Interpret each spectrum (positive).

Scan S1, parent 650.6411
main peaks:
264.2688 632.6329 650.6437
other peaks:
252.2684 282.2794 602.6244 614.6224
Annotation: Level 3: Cer 18:1;O2/24:0 | C42H83NO3 | [M+H]+. It comes off at 8.3 min.
Peak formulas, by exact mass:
m/z 252.2684 C17H34N+
m/z 264.2688 C18H34N+
m/z 282.2794 C18H36NO+
m/z 614.6224 C42H80NO+ loss of 2 H2O
m/z 632.6329 C42H82NO2+ loss of H2O
m/z 650.6437 precursor

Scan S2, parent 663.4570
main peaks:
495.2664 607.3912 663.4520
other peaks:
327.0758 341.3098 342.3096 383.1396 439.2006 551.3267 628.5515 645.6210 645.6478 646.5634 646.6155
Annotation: C42H63O4P, seen as [M+H]+. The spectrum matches Tris(2,4-di-tert-butylphenyl)phosphate, c1cc(C(C)(C)C)cc(C(C)(C)C)c1OP(=O)(Oc1ccc(C(C)(C)C)cc1C(C)(C)C)Oc1ccc(C(C)(C)C)cc1C(C)(C)C (MSI level 2). It comes off at 8.6 min.
Peak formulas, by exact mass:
m/z 383.1396 C22H24O4P+
m/z 495.2664 C30H40O4P+ loss of C12H24
m/z 551.3267 C34H48O4P+ loss of C8H16
m/z 607.3912 C38H56O4P+ loss of C4H8
m/z 663.4520 precursor

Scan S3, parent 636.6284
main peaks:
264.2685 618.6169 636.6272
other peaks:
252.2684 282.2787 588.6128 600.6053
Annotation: [M+H]+ of Cer 18:1;O2/23:0, C41H81NO3 (rule-based lipid annotation). It comes off at 8.7 min.
Peak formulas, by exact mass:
m/z 264.2685 C18H34N+
m/z 282.2787 C18H36NO+
m/z 600.6053 C41H78NO+ loss of 2 H2O
m/z 618.6169 C41H80NO2+ loss of H2O
m/z 636.6272 precursor

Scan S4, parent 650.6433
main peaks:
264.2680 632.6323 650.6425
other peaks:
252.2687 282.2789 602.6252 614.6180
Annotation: Fragments are those of a ceramide. Mass fits Cer 18:1;O2/24:0, C42H83NO3, as [M+H]+. It comes off at 8.9 min.
Peak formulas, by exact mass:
m/z 264.2680 C18H34N+
m/z 282.2789 C18H36NO+
m/z 632.6323 C42H82NO2+ loss of H2O
m/z 650.6425 precursor

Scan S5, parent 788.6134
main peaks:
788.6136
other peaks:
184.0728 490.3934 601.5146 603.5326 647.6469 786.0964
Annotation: Fragments are those of a phosphatidylcholine. Mass fits PC 36:1, C44H86NO8P, as [M+H]+. It comes off at 9.2 min.
Peak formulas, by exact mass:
m/z 184.0728 C5H15NO4P+
m/z 603.5326 C39H71O4+ loss of C5H16NO4P
m/z 788.6136 precursor

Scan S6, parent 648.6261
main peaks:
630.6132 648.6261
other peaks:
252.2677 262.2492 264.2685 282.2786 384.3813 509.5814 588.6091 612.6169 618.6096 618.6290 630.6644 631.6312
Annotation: Head-group and chain ions give ceramide: Cer 18:1;O2/24:1, C42H81NO3, [M+H]+. It comes off at 9.9 min.
Peak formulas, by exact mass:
m/z 252.2677 C17H34N+
m/z 264.2685 C18H34N+
m/z 282.2786 C18H36NO+
m/z 588.6091 C40H78NO+ loss of C2H4O2
m/z 648.6261 precursor

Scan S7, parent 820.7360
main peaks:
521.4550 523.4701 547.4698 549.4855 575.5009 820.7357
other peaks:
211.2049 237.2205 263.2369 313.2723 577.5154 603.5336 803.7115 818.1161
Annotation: Lipid: TG 48:2 (C51H94O6, [M+NH4]+). It comes off at 10.1 min.
Peak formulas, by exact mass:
m/z 263.2369 C18H31O+
m/z 521.4550 C33H61O4+
m/z 523.4701 C33H63O4+
m/z 547.4698 C35H63O4+
m/z 549.4855 C35H65O4+
m/z 575.5009 C37H67O4+
m/z 603.5336 C39H71O4+
m/z 803.7115 C51H95O6+ loss of NH3
m/z 820.7357 precursor

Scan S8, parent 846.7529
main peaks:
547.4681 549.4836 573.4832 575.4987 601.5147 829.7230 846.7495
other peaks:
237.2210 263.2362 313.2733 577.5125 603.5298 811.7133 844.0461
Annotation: triacylglycerol; TG 50:3; C53H96O6; [M+NH4]+. Sum composition; the individual chains are not resolved. It comes off at 10.1 min.
Peak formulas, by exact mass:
m/z 237.2210 C16H29O+
m/z 263.2362 C18H31O+
m/z 313.2733 C19H37O3+
m/z 811.7133 C53H95O5+ loss of H2O + NH3
m/z 846.7495 precursor

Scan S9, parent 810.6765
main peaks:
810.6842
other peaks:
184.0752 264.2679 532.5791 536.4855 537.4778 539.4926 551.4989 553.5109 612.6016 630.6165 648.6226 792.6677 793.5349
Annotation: Head-group and chain ions give hexosylceramide: HexCer 18:1;O2/24:1, C48H91NO8, [M+H]+. It comes off at 10.3 min.
Peak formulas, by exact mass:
m/z 264.2679 C18H34N+
m/z 532.5791 C37H74N+
m/z 630.6165 C42H80NO2+ loss of C6H12O6
m/z 648.6226 C46H80O+•
m/z 792.6677 C48H90NO7+ loss of H2O
m/z 810.6842 precursor

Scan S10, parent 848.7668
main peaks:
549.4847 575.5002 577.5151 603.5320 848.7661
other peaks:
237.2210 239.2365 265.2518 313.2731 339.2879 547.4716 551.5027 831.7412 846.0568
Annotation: Lipid: TG 50:2 (C53H98O6, [M+NH4]+). It comes off at 10.3 min.
Peak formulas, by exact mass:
m/z 265.2518 C18H33O+
m/z 549.4847 C35H65O4+
m/z 551.5027 C35H67O4+
m/z 575.5002 C37H67O4+
m/z 603.5320 C39H71O4+
m/z 831.7412 C53H99O6+ loss of NH3
m/z 848.7661 precursor

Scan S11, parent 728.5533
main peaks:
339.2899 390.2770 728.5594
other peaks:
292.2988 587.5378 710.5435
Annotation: Likely formula C41H78NO7P ([M+H]+, ion C41H79NO7P+). (p = 1.00). It comes off at 10.6 min.
Peak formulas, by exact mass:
m/z 339.2899 C21H39O3+
m/z 728.5594 precursor

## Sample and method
Species: Mus musculus
Study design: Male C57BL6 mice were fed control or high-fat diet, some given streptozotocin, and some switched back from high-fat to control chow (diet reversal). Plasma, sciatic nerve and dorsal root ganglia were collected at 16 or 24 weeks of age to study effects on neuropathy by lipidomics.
Treatment: high-fat diet plus streptozotocin
Material: dorsal root ganglia
Time: 16 weeks of age
Strain: C57BL/6
Title: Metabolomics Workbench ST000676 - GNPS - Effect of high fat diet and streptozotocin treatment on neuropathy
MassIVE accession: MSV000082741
